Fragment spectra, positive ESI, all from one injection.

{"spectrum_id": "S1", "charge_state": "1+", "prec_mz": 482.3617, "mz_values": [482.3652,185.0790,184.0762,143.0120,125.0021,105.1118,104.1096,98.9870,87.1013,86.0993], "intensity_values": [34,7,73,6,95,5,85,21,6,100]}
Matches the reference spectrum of LPC O-16:0: C24H52NO6P, ion [M+H]+. Retention 3.5 min.

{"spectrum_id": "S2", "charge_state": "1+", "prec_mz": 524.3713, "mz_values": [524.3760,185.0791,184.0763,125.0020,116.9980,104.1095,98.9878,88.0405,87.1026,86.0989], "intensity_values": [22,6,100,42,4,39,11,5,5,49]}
Lipid LPC 18:0 (C26H54NO7P, [M+H]+), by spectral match. The isomer LPC 18:0 or its isomer PC O-18:0 fits about as well. (lysophosphatidylcholine). Retention 3.7 min.
Annotated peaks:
- 524.3760 precursor
- 184.0763 C12H10NO+
- 88.0405 C3H6NO2+

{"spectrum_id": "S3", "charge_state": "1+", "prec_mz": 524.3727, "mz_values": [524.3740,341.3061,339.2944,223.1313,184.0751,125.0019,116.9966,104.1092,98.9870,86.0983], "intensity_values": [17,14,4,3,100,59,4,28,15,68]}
Composition C26H55NO7P+; not identified further. Estimated probability 1.00. Retention 3.7 min.
Annotated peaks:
- 524.3740 precursor
- 341.3061 C21H41O3+ (C5H14NO4P lost)

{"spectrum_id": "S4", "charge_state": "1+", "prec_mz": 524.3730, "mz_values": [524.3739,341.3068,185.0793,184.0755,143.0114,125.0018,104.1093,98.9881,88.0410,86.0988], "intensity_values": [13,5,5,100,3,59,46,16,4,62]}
Lipid LPC 18:0 (C26H54NO7P, [M+H]+), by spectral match. Could also be LPC 18:0 or its isomer PC O-18:0. Retention 3.8 min.
Annotated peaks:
- 524.3739 precursor
- 341.3068 C21H41O3+ (C5H14NO4P lost)
- 184.0755 C12H10NO+
- 88.0410 C3H6NO2+

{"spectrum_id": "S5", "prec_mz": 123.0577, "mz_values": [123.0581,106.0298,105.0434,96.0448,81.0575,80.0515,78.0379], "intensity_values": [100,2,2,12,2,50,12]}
Unassigned. Retention 4.3 min.

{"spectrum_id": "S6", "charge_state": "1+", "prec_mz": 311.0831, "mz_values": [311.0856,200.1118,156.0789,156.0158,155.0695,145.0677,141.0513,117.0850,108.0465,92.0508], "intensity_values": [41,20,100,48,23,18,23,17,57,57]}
Sulfadimethoxine, COc1cc(NS(=O)(=O)c2ccc(N)cc2)nc(OC)n1 or a close isomer (C12H14N4O4S, [M+H]+). Class: Benzene and substituted derivatives. Estimated probability 0.99. Retention 5.2 min.
Annotated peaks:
- 155.0695 C8H11O3+ (C4H4N4OS lost)
- 92.0508 C6H6N+
Possible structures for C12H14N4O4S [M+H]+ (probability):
- Sulfadimethoxine, COc1cc(NS(=O)(=O)c2ccc(N)cc2)nc(OC)n1, p=0.33
- Sulfadoxine, COc1ncnc(NS(=O)(=O)c2ccc(N)cc2)c1OC, p=0.06
- sulphamoprine, COc1cc(OC)nc(NS(=O)(=O)c2ccc(N)cc2)n1, p=0.05
- none of these, p=0.56

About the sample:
Organism or sample type: Mus musculus
MS platform: maXis
Preparation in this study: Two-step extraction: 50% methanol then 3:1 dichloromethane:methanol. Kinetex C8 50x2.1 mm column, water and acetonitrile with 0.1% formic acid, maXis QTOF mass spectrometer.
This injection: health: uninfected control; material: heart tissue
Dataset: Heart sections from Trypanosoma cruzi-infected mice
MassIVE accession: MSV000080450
